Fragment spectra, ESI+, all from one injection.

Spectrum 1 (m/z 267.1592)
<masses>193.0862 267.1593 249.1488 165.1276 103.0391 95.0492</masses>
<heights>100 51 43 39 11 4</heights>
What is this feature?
Composition C15H23O4+; not identified further. RT 506 s.
Peaks: 267.1593 precursor | 249.1488 C15H21O3+ | 193.0862 C11H13O3+ | 165.1276 C11H17O+ | 103.0391 C4H7O3+ | 95.0492 C6H7O+

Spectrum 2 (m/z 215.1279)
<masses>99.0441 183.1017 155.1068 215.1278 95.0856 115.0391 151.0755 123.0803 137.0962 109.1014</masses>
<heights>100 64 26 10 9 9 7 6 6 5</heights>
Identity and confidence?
Composition C11H19O4+; not identified further. Likely class: Keto acids and derivatives. RT 507 s.
Peaks: 215.1278 precursor | 183.1017 C10H15O3+ | 155.1068 C9H15O2+ | 151.0755 C9H11O2+ | 137.0962 C9H13O+ | 123.0803 C8H11O+ | 115.0391 C5H7O3+ | 109.1014 C8H13+ | 99.0441 C5H7O2+ | 95.0856 C7H11+

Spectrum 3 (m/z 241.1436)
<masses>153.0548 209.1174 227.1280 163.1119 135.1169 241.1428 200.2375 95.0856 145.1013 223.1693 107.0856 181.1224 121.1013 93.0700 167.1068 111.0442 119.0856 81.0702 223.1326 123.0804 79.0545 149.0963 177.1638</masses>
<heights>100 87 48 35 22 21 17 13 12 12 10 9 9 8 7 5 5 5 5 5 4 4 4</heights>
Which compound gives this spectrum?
C13H21O4+; most likely C13H20O4 as [M+H]+. No structure assigned. RT 508 s.
Peaks: 241.1428 precursor | 227.1280 C12H19O4+ | 223.1326 C13H19O3+ | 209.1174 C12H17O3+ | 181.1224 C11H17O2+ | 167.1068 C10H15O2+ | 163.1119 C11H15O+ | 153.0548 C8H9O3+ | 149.0963 C10H13O+ | 145.1013 C11H13+ | 135.1169 C10H15+ | 123.0804 C8H11O+ | 121.1013 C9H13+ | 119.0856 C9H11+ | 111.0442 C6H7O2+ | 107.0856 C8H11+ | 95.0856 C7H11+ | 93.0700 C7H9+ | 81.0702 C6H9+ | 79.0545 C6H7+

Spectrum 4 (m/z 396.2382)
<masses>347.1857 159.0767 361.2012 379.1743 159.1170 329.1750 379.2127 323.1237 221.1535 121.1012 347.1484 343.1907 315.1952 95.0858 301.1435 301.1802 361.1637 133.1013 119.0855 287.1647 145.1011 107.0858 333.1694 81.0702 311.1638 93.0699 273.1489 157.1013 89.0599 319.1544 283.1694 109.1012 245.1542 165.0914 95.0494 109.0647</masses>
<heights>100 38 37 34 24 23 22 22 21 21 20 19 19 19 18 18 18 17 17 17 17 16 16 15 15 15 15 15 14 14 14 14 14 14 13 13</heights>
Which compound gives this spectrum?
C21H34NO6+; most likely C21H30O6 as [M+NH4]+. No structure assigned. RT 511 s.
Peaks: 379.2127 C21H31O6+ | 361.2012 C21H29O5+ | 347.1857 C20H27O5+ | 343.1907 C21H27O4+ | 333.1694 C19H25O5+ | 329.1750 C20H25O4+ | 319.1544 C18H23O5+ | 315.1952 C20H27O3+ | 311.1638 C20H23O3+ | 301.1802 C19H25O3+ | 301.1435 C18H21O4+ | 287.1647 C18H23O3+ | 283.1694 C19H23O2+ | 245.1542 C16H21O2+ | 221.1535 C14H21O2+ | 165.0914 C10H13O2+ | 159.1170 C12H15+ | 157.1013 C12H13+ | 145.1011 C11H13+ | 133.1013 C10H13+ | 121.1012 C9H13+ | 119.0855 C9H11+ | 109.1012 C8H13+ | 109.0647 C7H9O+ | 107.0858 C8H11+ | 95.0858 C7H11+ | 95.0494 C6H7O+ | 93.0699 C7H9+ | 81.0702 C6H9+

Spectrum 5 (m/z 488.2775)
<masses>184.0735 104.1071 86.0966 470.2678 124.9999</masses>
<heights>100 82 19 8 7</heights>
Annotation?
Fragments are those of a lysophosphatidylcholine. Mass fits LPC 16:4, C24H42NO7P, as [M+H]+. RT 512 s.
Peaks: 470.2678 C24H41NO6P+ | 184.0735 C5H15NO4P+ | 124.9999 C2H6O4P+ | 104.1071 C5H14NO+ | 86.0966 C5H12N+

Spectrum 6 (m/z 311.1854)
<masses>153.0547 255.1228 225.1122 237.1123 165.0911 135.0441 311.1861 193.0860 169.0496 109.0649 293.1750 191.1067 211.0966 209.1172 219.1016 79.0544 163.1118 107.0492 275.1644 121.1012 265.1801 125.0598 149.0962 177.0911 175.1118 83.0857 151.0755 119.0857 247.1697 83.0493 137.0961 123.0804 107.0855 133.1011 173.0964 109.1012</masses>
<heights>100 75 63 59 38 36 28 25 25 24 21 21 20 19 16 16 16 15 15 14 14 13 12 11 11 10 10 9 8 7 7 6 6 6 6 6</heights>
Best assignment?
Composition C17H27O5+; not identified further. RT 515 s.
Peaks: 311.1861 precursor | 293.1750 C17H25O4+ | 275.1644 C17H23O3+ | 265.1801 C16H25O3+ | 255.1228 C13H19O5+ | 247.1697 C16H23O2+ | 237.1123 C13H17O4+ | 225.1122 C12H17O4+ | 211.0966 C11H15O4+ | 209.1172 C12H17O3+ | 193.0860 C11H13O3+ | 191.1067 C12H15O2+ | 177.0911 C11H13O2+ | 175.1118 C12H15O+ | 169.0496 C8H9O4+ | 165.0911 C10H13O2+ | 163.1118 C11H15O+ | 153.0547 C8H9O3+ | 151.0755 C9H11O2+ | 149.0962 C10H13O+ | 137.0961 C9H13O+ | 135.0441 C8H7O2+ | 133.1011 C10H13+ | 125.0598 C7H9O2+ | 123.0804 C8H11O+ | 121.1012 C9H13+ | 119.0857 C9H11+ | 109.1012 C8H13+ | 109.0649 C7H9O+ | 107.0855 C8H11+ | 107.0492 C7H7O+ | 83.0857 C6H11+ | 83.0493 C5H7O+ | 79.0544 C6H7+

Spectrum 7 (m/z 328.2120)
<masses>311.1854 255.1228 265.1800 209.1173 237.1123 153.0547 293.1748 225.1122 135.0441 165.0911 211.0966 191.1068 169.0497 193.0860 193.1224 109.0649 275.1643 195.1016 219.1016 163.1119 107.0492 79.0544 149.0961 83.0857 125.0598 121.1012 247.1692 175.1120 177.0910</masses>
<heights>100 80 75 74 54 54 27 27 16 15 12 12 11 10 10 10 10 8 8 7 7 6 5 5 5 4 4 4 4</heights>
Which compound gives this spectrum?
C17H30NO5+; most likely C17H26O5 as [M+NH4]+. No structure assigned. RT 515 s.
Peaks: 311.1854 C17H27O5+ | 293.1748 C17H25O4+ | 275.1643 C17H23O3+ | 265.1800 C16H25O3+ | 255.1228 C13H19O5+ | 247.1692 C16H23O2+ | 225.1122 C12H17O4+ | 211.0966 C11H15O4+ | 209.1173 C12H17O3+ | 195.1016 C11H15O3+ | 193.1224 C12H17O2+ | 177.0910 C11H13O2+ | 175.1120 C12H15O+ | 169.0497 C8H9O4+ | 165.0911 C10H13O2+ | 163.1119 C11H15O+ | 153.0547 C8H9O3+ | 149.0961 C10H13O+ | 135.0441 C8H7O2+ | 125.0598 C7H9O2+ | 121.1012 C9H13+ | 109.0649 C7H9O+ | 107.0492 C7H7O+ | 83.0857 C6H11+ | 79.0544 C6H7+

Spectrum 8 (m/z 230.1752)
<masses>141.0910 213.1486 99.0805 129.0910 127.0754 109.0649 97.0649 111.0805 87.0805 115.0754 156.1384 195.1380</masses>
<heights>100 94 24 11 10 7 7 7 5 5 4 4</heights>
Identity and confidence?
Composition C12H24NO3+; not identified further. RT 516 s.
Peaks: 213.1486 C12H21O3+ | 195.1380 C12H19O2+ | 156.1384 C9H18NO+ | 141.0910 C8H13O2+ | 129.0910 C7H13O2+ | 127.0754 C7H11O2+ | 115.0754 C6H11O2+ | 111.0805 C7H11O+ | 109.0649 C7H9O+ | 99.0805 C6H11O+ | 97.0649 C6H9O+ | 87.0805 C5H11O+

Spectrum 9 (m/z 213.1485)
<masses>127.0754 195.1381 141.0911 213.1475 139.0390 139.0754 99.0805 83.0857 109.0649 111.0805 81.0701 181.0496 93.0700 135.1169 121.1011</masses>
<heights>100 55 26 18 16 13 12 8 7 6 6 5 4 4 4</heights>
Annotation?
Composition C12H21O3+; not identified further. RT 518 s.
Peaks: 213.1475 precursor | 195.1381 C12H19O2+ | 141.0911 C8H13O2+ | 139.0754 C8H11O2+ | 135.1169 C10H15+ | 127.0754 C7H11O2+ | 121.1011 C9H13+ | 111.0805 C7H11O+ | 109.0649 C7H9O+ | 99.0805 C6H11O+ | 93.0700 C7H9+ | 83.0857 C6H11+ | 81.0701 C6H9+

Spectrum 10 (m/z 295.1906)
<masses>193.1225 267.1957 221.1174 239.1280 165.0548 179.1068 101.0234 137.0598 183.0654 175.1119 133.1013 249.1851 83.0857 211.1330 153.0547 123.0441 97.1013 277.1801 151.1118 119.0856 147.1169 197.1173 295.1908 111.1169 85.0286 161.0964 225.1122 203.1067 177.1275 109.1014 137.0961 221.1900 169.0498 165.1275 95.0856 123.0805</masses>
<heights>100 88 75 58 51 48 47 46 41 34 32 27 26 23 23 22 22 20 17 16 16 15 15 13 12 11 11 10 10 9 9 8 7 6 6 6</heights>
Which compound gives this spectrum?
Composition C17H27O4+; not identified further. RT 522 s.
Peaks: 295.1908 precursor | 277.1801 C17H25O3+ | 267.1957 C16H27O3+ | 249.1851 C16H25O2+ | 239.1280 C13H19O4+ | 225.1122 C12H17O4+ | 221.1900 C15H25O+ | 221.1174 C13H17O3+ | 211.1330 C12H19O3+ | 197.1173 C11H17O3+ | 193.1225 C12H17O2+ | 183.0654 C9H11O4+ | 179.1068 C11H15O2+ | 177.1275 C12H17O+ | 175.1119 C12H15O+ | 169.0498 C8H9O4+ | 165.1275 C11H17O+ | 165.0548 C9H9O3+ | 161.0964 C11H13O+ | 153.0547 C8H9O3+ | 151.1118 C10H15O+ | 147.1169 C11H15+ | 137.0961 C9H13O+ | 137.0598 C8H9O2+ | 133.1013 C10H13+ | 123.0805 C8H11O+ | 123.0441 C7H7O2+ | 119.0856 C9H11+ | 111.1169 C8H15+ | 109.1014 C8H13+ | 101.0234 C4H5O3+ | 97.1013 C7H13+ | 95.0856 C7H11+ | 85.0286 C4H5O2+ | 83.0857 C6H11+

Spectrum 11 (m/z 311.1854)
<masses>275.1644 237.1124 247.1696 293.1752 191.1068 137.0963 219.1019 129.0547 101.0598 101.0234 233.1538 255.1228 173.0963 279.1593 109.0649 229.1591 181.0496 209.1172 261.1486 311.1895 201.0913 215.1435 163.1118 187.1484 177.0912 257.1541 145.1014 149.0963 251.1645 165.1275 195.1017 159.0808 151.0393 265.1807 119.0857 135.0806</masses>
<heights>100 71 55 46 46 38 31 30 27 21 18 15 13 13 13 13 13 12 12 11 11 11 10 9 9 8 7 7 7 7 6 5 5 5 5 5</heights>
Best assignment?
Composition C17H27O5+; not identified further. RT 526 s.
Peaks: 293.1752 C17H25O4+ | 279.1593 C16H23O4+ | 275.1644 C17H23O3+ | 265.1807 C16H25O3+ | 261.1486 C16H21O3+ | 257.1541 C17H21O2+ | 255.1228 C13H19O5+ | 251.1645 C15H23O3+ | 247.1696 C16H23O2+ | 237.1124 C13H17O4+ | 233.1538 C15H21O2+ | 229.1591 C16H21O+ | 215.1435 C15H19O+ | 209.1172 C12H17O3+ | 195.1017 C11H15O3+ | 191.1068 C12H15O2+ | 187.1484 C14H19+ | 181.0496 C9H9O4+ | 177.0912 C11H13O2+ | 165.1275 C11H17O+ | 163.1118 C11H15O+ | 159.0808 C11H11O+ | 151.0393 C8H7O3+ | 149.0963 C10H13O+ | 145.1014 C11H13+ | 137.0963 C9H13O+ | 135.0806 C9H11O+ | 129.0547 C6H9O3+ | 119.0857 C9H11+ | 109.0649 C7H9O+ | 101.0598 C5H9O2+ | 101.0234 C4H5O3+

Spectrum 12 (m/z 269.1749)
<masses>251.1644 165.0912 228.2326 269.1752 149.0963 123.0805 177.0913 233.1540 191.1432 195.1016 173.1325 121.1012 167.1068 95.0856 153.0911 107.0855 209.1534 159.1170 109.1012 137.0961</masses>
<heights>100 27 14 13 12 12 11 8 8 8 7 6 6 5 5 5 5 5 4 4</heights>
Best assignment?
C15H25O4+; most likely C15H24O4 as [M+H]+. No structure assigned. RT 527 s.
Peaks: 269.1752 precursor | 251.1644 C15H23O3+ | 233.1540 C15H21O2+ | 209.1534 C13H21O2+ | 195.1016 C11H15O3+ | 191.1432 C13H19O+ | 173.1325 C13H17+ | 167.1068 C10H15O2+ | 165.0912 C10H13O2+ | 159.1170 C12H15+ | 153.0911 C9H13O2+ | 149.0963 C10H13O+ | 137.0961 C9H13O+ | 123.0805 C8H11O+ | 121.1012 C9H13+ | 109.1012 C8H13+ | 107.0855 C8H11+ | 95.0856 C7H11+

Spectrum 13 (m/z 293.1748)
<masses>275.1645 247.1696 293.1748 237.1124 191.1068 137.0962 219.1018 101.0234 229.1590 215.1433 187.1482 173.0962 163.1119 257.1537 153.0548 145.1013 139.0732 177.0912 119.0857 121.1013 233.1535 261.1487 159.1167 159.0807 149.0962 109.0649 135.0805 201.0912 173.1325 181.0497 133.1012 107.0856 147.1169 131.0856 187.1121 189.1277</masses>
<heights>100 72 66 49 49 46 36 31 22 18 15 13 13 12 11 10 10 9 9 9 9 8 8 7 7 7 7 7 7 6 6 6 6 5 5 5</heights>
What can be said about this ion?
Composition C17H25O4+; not identified further. RT 528 s.
Peaks: 293.1748 precursor | 275.1645 C17H23O3+ | 261.1487 C16H21O3+ | 257.1537 C17H21O2+ | 247.1696 C16H23O2+ | 237.1124 C13H17O4+ | 233.1535 C15H21O2+ | 229.1590 C16H21O+ | 219.1018 C13H15O3+ | 215.1433 C15H19O+ | 191.1068 C12H15O2+ | 189.1277 C13H17O+ | 187.1482 C14H19+ | 187.1121 C13H15O+ | 181.0497 C9H9O4+ | 177.0912 C11H13O2+ | 173.1325 C13H17+ | 173.0962 C12H13O+ | 163.1119 C11H15O+ | 159.1167 C12H15+ | 159.0807 C11H11O+ | 153.0548 C8H9O3+ | 149.0962 C10H13O+ | 147.1169 C11H15+ | 145.1013 C11H13+ | 137.0962 C9H13O+ | 135.0805 C9H11O+ | 133.1012 C10H13+ | 131.0856 C10H11+ | 121.1013 C9H13+ | 119.0857 C9H11+ | 109.0649 C7H9O+ | 107.0856 C8H11+ | 101.0234 C4H5O3+

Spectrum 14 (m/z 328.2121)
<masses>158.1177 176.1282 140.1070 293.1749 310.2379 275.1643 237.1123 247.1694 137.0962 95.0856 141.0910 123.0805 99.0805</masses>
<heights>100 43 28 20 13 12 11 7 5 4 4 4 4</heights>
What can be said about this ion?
Composition C17H30NO5+; not identified further. RT 528 s.
Peaks: 293.1749 C17H25O4+ | 275.1643 C17H23O3+ | 247.1694 C16H23O2+ | 176.1282 C8H18NO3+ | 158.1177 C8H16NO2+ | 141.0910 C8H13O2+ | 140.1070 C8H14NO+ | 137.0962 C9H13O+ | 123.0805 C8H11O+ | 99.0805 C6H11O+ | 95.0856 C7H11+

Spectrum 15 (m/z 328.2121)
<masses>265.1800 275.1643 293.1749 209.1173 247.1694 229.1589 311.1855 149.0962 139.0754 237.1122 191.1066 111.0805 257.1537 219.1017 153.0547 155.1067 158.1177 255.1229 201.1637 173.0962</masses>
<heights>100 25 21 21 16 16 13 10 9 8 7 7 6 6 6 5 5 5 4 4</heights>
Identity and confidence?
Composition C17H30NO5+; not identified further. RT 542 s.
Peaks: 311.1855 C17H27O5+ | 293.1749 C17H25O4+ | 275.1643 C17H23O3+ | 265.1800 C16H25O3+ | 257.1537 C17H21O2+ | 255.1229 C13H19O5+ | 247.1694 C16H23O2+ | 229.1589 C16H21O+ | 209.1173 C12H17O3+ | 201.1637 C15H21+ | 173.0962 C12H13O+ | 158.1177 C8H16NO2+ | 155.1067 C9H15O2+ | 153.0547 C8H9O3+ | 149.0962 C10H13O+ | 139.0754 C8H11O2+ | 111.0805 C7H11O+

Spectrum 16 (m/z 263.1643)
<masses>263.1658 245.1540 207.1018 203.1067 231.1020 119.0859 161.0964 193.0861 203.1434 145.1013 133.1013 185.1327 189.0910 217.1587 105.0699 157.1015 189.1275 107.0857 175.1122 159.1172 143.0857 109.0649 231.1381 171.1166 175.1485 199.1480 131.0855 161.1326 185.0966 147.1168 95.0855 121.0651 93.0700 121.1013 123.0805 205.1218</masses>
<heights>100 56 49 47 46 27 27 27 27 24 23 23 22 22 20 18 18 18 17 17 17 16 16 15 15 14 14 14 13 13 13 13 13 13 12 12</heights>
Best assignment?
Composition C16H23O3+; not identified further. RT 543 s.
Peaks: 263.1658 precursor | 245.1540 C16H21O2+ | 231.1381 C15H19O2+ | 217.1587 C15H21O+ | 207.1018 C12H15O3+ | 205.1218 C13H17O2+ | 203.1434 C14H19O+ | 203.1067 C13H15O2+ | 199.1480 C15H19+ | 193.0861 C11H13O3+ | 189.1275 C13H17O+ | 189.0910 C12H13O2+ | 185.1327 C14H17+ | 185.0966 C13H13O+ | 175.1485 C13H19+ | 175.1122 C12H15O+ | 171.1166 C13H15+ | 161.1326 C12H17+ | 161.0964 C11H13O+ | 159.1172 C12H15+ | 157.1015 C12H13+ | 147.1168 C11H15+ | 145.1013 C11H13+ | 143.0857 C11H11+ | 133.1013 C10H13+ | 131.0855 C10H11+ | 123.0805 C8H11O+ | 121.1013 C9H13+ | 121.0651 C8H9O+ | 119.0859 C9H11+ | 109.0649 C7H9O+ | 107.0857 C8H11+ | 105.0699 C8H9+ | 95.0855 C7H11+ | 93.0700 C7H9+

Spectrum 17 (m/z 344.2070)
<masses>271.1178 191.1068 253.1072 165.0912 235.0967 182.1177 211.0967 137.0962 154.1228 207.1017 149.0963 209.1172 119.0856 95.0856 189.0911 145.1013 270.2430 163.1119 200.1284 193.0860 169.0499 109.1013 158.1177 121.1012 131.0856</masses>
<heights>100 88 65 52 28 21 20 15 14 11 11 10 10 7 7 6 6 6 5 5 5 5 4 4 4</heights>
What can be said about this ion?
Composition C17H30NO6+; not identified further. RT 544 s.
Peaks: 271.1178 C13H19O6+ | 211.0967 C11H15O4+ | 209.1172 C12H17O3+ | 200.1284 C10H18NO3+ | 189.0911 C12H13O2+ | 182.1177 C10H16NO2+ | 169.0499 C8H9O4+ | 165.0912 C10H13O2+ | 163.1119 C11H15O+ | 158.1177 C8H16NO2+ | 154.1228 C9H16NO+ | 149.0963 C10H13O+ | 145.1013 C11H13+ | 137.0962 C9H13O+ | 131.0856 C10H11+ | 121.1012 C9H13+ | 119.0856 C9H11+ | 109.1013 C8H13+ | 95.0856 C7H11+

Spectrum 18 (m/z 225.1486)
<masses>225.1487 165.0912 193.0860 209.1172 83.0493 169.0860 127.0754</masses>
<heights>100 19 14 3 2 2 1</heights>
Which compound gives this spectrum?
C13H21O3+; most likely C13H20O3 as [M+H]+. No structure assigned. RT 545 s.
Candidates for C13H20O3 [M+H]+, with the chance of each: CC(C)CC(O)=C1C(=O)CC(C)(C)CC1=O, p=0.40 | 2-(1-hydroxypentylidene)-5,5-dimethylcyclohexane-1,3-dione, CCCCC(O)=C1C(=O)CC(C)(C)CC1=O, p=0.13 | 6-butan-2-yl-4-hydroxy-3-(2-methylpropyl)pyran-2-one, CCC(C)c1cc(O)c(CC(C)C)c(=O)o1, p=0.04 | none of these, p=0.43
Peaks: 225.1487 precursor | 209.1172 C12H17O3+ | 169.0860 C9H13O3+ | 165.0912 C10H13O2+ | 127.0754 C7H11O2+ | 83.0493 C5H7O+

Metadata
Source given for the study: Ocean Environmental Samples
Instrument: Q Exactive
Sample metadata: method: Q Exactive LC-MS
Data set: 220420 PlumesBlooms EnvMetabOrbi
Keywords: Ocean
MassIVE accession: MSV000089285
